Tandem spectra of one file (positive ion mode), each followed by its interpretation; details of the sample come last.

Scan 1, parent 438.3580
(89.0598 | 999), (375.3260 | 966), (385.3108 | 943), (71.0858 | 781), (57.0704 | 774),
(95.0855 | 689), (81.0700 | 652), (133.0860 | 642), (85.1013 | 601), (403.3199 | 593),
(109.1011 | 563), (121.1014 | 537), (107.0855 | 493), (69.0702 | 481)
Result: The ion is C26H48NO4+. RT 313 s.
Assigned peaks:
  57.0704 C4H9+
  69.0702 C5H9+
  71.0858 C5H11+
  81.0700 C6H9+
  85.1013 C6H13+
  95.0855 C7H11+
  107.0855 C8H11+
  109.1011 C8H13+
  375.3260 C25H43O2+ loss of CH5NO2
  385.3108 C26H41O2+ loss of 2 H2O + NH3
  403.3199 C26H43O3+ loss of H2O + NH3

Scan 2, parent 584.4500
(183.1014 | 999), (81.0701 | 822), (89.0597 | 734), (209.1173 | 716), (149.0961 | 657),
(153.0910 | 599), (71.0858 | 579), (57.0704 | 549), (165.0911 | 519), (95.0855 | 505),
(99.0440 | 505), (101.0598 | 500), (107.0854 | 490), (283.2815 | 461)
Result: The ion is C33H62NO7+. RT 328 s.
Assigned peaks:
  57.0704 C4H9+
  71.0858 C5H11+
  81.0701 C6H9+
  95.0855 C7H11+
  99.0440 C5H7O2+
  101.0598 C5H9O2+
  107.0854 C8H11+
  149.0961 C10H13O+
  153.0910 C9H13O2+
  165.0911 C10H13O2+
  183.1014 C10H15O3+
  209.1173 C12H17O3+

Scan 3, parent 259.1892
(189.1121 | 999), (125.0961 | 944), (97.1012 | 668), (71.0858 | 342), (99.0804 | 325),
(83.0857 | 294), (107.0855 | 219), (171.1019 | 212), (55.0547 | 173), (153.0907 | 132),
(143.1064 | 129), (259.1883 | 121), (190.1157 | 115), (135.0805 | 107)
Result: Likely formula C14H26O4 ([M+H]+, ion C14H27O4+). Likely class: Fatty Acyls. RT 235 s.
Ranked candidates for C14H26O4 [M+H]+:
  9-(3-methylbutoxy)-9-oxononanoic acid, CC(C)CCOC(=O)CCCCCCCC(=O)O (0.34)
  9-oxo-9-pentoxynonanoic acid, CCCCCOC(=O)CCCCCCCC(=O)O (0.14)
  8-hexanoyloxyoctanoic acid, CCCCCC(=O)OCCCCCCCC(=O)O (in silico) (0.04)
  none of these (0.48)
Assigned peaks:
  55.0547 C4H7+
  71.0858 C5H11+
  83.0857 C6H11+
  97.1012 C7H13+
  99.0804 C6H11O+
  107.0855 C8H11+
  135.0805 C9H11O+
  143.1064 C8H15O2+
  171.1019 C9H15O3+ loss of C5H12O
  189.1121 C9H17O4+ loss of C5H10
  259.1883 precursor

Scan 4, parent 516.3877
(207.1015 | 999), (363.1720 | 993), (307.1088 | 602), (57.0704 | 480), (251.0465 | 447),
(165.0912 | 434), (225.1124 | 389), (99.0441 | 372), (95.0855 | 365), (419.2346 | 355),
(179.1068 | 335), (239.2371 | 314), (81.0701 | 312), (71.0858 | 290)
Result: Likely formula C28H50O7 ([M+NH4]+, ion C28H54NO7+). RT 323 s.
Assigned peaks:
  57.0704 C4H9+
  71.0858 C5H11+
  81.0701 C6H9+
  95.0855 C7H11+
  99.0441 C5H7O2+
  165.0912 C10H13O2+
  179.1068 C11H15O2+
  207.1015 C12H15O3+
  225.1124 C12H17O4+
  239.2371 C16H31O+

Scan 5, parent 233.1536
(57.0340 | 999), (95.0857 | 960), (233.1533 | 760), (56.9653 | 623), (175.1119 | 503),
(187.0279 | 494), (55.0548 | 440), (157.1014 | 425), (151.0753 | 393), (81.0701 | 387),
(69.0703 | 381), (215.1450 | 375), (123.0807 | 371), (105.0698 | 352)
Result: The ion is C15H21O2+. RT 160 s.
Assigned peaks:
  55.0548 C4H7+
  57.0340 C3H5O+
  69.0703 C5H9+
  81.0701 C6H9+
  95.0857 C7H11+
  105.0698 C8H9+
  151.0753 C9H11O2+ loss of C6H10
  157.1014 C12H13+ loss of C3H8O2
  175.1119 C12H15O+ loss of C3H6O
  233.1533 precursor

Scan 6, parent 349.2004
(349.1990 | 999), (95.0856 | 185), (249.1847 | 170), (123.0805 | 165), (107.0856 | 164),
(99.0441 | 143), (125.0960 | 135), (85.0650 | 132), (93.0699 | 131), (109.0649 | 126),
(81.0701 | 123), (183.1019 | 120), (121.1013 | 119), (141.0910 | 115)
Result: Best ion formula, uncertain: C20H29O5+. RT 183 s.
Assigned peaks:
  81.0701 C6H9+
  85.0650 C5H9O+
  93.0699 C7H9+
  95.0856 C7H11+
  99.0441 C5H7O2+
  107.0856 C8H11+
  109.0649 C7H9O+
  141.0910 C8H13O2+
  183.1019 C10H15O3+
  249.1847 C16H25O2+
  349.1990 precursor

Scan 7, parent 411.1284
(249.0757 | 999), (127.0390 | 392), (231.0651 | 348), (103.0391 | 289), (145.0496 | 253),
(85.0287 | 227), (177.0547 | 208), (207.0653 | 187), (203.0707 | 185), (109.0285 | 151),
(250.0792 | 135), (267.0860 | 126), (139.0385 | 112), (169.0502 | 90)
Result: The ion is C19H23O10+. RT 100 s.
Assigned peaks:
  85.0287 C4H5O2+
  103.0391 C4H7O3+
  109.0285 C6H5O2+
  127.0390 C6H7O3+
  139.0385 C7H7O3+
  145.0496 C6H9O4+
  169.0502 C8H9O4+
  177.0547 C10H9O3+
  203.0707 C12H11O3+
  207.0653 C11H11O4+
  231.0651 C13H11O4+
  249.0757 C13H13O5+
  267.0860 C13H15O6+

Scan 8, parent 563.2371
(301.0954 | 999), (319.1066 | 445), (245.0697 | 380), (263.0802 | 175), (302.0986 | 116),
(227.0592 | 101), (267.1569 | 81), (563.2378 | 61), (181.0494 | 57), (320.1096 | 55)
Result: Unknown. RT 134 s.

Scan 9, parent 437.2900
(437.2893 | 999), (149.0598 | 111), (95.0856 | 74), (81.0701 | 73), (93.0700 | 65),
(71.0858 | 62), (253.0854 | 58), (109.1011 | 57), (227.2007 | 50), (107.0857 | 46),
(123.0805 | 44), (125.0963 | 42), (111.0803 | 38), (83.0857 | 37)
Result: Best ion formula, uncertain: C25H41O6+. RT 250 s.
Assigned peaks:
  71.0858 C5H11+
  81.0701 C6H9+
  83.0857 C6H11+
  93.0700 C7H9+
  95.0856 C7H11+
  107.0857 C8H11+
  109.1011 C8H13+
  111.0803 C7H11O+
  149.0598 C9H9O2+
  227.2007 C14H27O2+
  437.2893 precursor

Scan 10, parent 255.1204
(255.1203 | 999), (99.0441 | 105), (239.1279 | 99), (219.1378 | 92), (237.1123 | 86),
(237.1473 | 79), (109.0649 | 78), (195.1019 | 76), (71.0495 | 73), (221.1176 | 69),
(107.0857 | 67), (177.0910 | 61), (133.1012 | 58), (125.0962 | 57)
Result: Likely formula C11H20O5 ([M+Na]+, ion C11H20NaO5+). This ion alone may not settle the call. RT 136 s.
Assigned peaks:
  71.0495 C4H7O+
  99.0441 C5H7O2+
  107.0857 C8H11+
  109.0649 C7H9O+
  133.1012 C10H13+
  177.0910 C11H13O2+ loss of H7NaO3
  195.1019 C11H15O3+ loss of H5NaO2
  255.1203 precursor

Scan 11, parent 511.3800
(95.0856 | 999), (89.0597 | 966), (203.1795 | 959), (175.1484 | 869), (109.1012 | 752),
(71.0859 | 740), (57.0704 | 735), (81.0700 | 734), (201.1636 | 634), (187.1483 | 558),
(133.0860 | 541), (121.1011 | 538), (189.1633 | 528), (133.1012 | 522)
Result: The ion is C33H51O4+. RT 330 s.
Assigned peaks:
  57.0704 C4H9+
  71.0859 C5H11+
  81.0700 C6H9+
  95.0856 C7H11+
  109.1012 C8H13+
  133.1012 C10H13+
  175.1484 C13H19+
  187.1483 C14H19+
  189.1633 C14H21+
  201.1636 C15H21+
  203.1795 C15H23+

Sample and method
Source: Homo sapiens
MS platform: Q Exactive
Time: day 3
Extract: ethanol-water (9:1)
Material: arm skin swab
Method: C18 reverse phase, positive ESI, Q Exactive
